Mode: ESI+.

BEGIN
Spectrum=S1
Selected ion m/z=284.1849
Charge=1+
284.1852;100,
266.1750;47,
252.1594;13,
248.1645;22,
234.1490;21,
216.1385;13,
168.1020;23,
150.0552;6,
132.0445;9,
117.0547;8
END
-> Fragment formulas: 266.1750 C15H24NO3+, 252.1594 C14H22NO3+, 248.1645 C15H22NO2+, 234.1490 C14H20NO2+, 216.1385 C14H18NO+, 168.1020 C9H14NO2+. Ion formula C15H26NO4+; adduct and structure open. (p = 1.00). It comes off at 0.6 min.

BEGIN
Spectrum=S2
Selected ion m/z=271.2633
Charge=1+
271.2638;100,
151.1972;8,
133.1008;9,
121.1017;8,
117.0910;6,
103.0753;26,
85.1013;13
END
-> Main product ions: 121.1017 C9H13+, 117.0910 C6H13O2+, 103.0753 C5H11O2+, 85.1013 C6H13+. Likely formula C17H34O2 ([M+H]+, ion C17H35O2+). (p = 0.90). It comes off at 0.4 min.
Chance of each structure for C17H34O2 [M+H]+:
  Ethyl pentadecanoate, CCCCCCCCCCCCCCC(=O)OCC 0.20
  Methyl hexadecanoate, CCCCCCCCCCCCCCCC(=O)OC 0.14
  dodecyl pentanoate, CCCCCCCCCCCCOC(=O)CCCC 0.04
  other 0.62

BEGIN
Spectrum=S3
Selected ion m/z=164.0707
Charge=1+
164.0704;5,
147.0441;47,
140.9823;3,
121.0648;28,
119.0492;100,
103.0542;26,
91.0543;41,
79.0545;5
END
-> Main product ions: 147.0441 C9H7O2+, 119.0492 C8H7O+, 91.0543 C7H7+. Ion formula C9H10NO2+; adduct and structure open. (p = 1.00). It comes off at 0.6 min.
Chance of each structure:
  Tyrosine, NC(Cc1ccc(O)cc1)C(=O)O as [M+H-H2O]+ 0.16
  O=CNC=Cc1ccc(O)cc1 as [M+H]+ 0.04
  other 0.80

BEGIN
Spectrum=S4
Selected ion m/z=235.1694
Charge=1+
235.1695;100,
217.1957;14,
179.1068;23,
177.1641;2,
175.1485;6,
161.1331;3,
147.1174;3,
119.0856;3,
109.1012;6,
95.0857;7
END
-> Main product ions: 179.1068 C11H15O2+, 175.1485 C13H19+, 161.1331 C12H17+, 147.1174 C11H15+, 109.1012 C8H13+, 95.0857 C7H11+. Likely formula C15H22O2 ([M+H]+, ion C15H23O2+). (p = 0.91). It comes off at 0.1 min.
Chance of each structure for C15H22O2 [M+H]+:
  3,5-Ditert-butyl-4-hydroxybenzaldehyde, CC(C)(C)c1cc(C=O)cc(C(C)(C)C)c1O 0.21
  3,5-Di-tert-butylsalicylaldehyde, CC(C)(C)c1cc(C=O)c(O)c(C(C)(C)C)c1 0.13
  3,5-Di-tert-butylbenzoic acid, CC(C)(C)c1cc(C(=O)O)cc(C(C)(C)C)c1 0.04
  other 0.62

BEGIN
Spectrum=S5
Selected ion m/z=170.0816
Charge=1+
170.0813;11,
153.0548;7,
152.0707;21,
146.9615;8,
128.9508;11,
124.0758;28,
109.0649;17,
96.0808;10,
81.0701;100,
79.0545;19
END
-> Assigned ions: 152.0707 C8H10NO2+, 124.0758 C7H10NO+, 109.0649 C7H9O+, 96.0808 C6H10N+, 81.0701 C6H9+, 79.0545 C6H7+. Ion formula C8H12NO3+; adduct and structure open. (p = 0.98). It comes off at 0.6 min.

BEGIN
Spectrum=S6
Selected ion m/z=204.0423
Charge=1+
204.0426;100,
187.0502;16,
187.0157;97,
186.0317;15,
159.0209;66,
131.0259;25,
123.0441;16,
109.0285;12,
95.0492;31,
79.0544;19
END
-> Assigned ions: 187.0157 C8H8ClO3+, 159.0209 C7H8ClO2+, 95.0492 C6H7O+. Ion formula C8H11ClNO3+; adduct and structure open. (p = 0.99). It comes off at 0.6 min.

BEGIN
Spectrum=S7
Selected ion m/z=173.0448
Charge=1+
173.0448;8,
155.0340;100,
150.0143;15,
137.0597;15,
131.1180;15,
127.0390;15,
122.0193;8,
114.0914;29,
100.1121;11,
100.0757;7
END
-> Assigned ions: 155.0340 C7H7O4+, 127.0390 C6H7O3+. Likely formula C7H8O5 ([M+H]+, ion C7H9O5+). (p = 0.90). It comes off at 0.5 min.

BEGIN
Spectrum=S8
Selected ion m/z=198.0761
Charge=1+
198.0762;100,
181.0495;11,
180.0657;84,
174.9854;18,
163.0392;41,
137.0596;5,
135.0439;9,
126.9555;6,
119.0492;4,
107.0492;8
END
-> Peaks explained: 181.0495 C9H9O4+, 180.0657 C9H10NO3+, 163.0392 C9H7O3+, 137.0596 C8H9O2+, 135.0439 C8H7O2+, 107.0492 C7H7O+. Ion formula C9H12NO4+; adduct and structure open. (p = 1.00). It comes off at 0.5 min.

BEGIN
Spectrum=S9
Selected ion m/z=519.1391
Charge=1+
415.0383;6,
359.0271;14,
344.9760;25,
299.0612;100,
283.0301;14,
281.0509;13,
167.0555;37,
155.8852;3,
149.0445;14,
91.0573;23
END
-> No confident match or formula. It comes off at 0.4 min.

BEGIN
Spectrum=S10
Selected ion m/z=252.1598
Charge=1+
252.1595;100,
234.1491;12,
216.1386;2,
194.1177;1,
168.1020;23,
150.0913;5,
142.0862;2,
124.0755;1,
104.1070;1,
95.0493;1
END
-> Peaks explained: 234.1491 C14H20NO2+, 168.1020 C9H14NO2+, 150.0913 C9H12NO+, 142.0862 C7H12NO2+. Likely formula C14H21NO3 ([M+H]+, ion C14H22NO3+). (p = 0.79). It comes off at 0.5 min.

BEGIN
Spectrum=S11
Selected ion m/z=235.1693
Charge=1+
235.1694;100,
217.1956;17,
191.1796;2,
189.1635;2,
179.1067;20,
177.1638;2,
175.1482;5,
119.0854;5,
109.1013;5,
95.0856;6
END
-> Fragment formulas: 179.1067 C11H15O2+, 177.1638 C13H21+, 175.1482 C13H19+, 119.0854 C9H11+, 109.1013 C8H13+, 95.0856 C7H11+. Likely formula C15H22O2 ([M+H]+, ion C15H23O2+). (p = 0.96). It comes off at 0.4 min.
Chance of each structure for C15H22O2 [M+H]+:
  3,5-Ditert-butyl-4-hydroxybenzaldehyde, CC(C)(C)c1cc(C=O)cc(C(C)(C)C)c1O 0.48
  3,5-Di-tert-butylsalicylaldehyde, CC(C)(C)c1cc(C=O)c(O)c(C(C)(C)C)c1 0.07
  other 0.45

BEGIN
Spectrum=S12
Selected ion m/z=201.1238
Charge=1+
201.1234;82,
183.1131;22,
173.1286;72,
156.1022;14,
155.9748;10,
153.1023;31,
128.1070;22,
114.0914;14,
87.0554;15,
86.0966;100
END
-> Peaks explained: 173.1286 C8H17N2O2+, 153.1023 C8H13N2O+, 86.0966 C5H12N+. Likely formula C9H16N2O3 ([M+H]+, ion C9H17N2O3+). Class: Carboxylic acids and derivatives. (p = 0.95). It comes off at 0.6 min.
Chance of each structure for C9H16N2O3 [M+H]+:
  CC(C)CC1N=C(O)C(CO)N=C1O 0.30
  Cyclo-(Ile-Ser), CCC(C)C1NC(=O)C(CO)NC1=O 0.26
  other 0.44

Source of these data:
Species: Amycolatopsis
Mass spectrometer: Q-Exactive
Preparation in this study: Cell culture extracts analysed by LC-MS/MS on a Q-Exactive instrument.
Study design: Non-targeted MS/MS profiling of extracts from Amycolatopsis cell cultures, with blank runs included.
Run details: material: cell culture extract; method: Q-Exactive LC-MS/MS
Project: Amycolatopsis Extracts
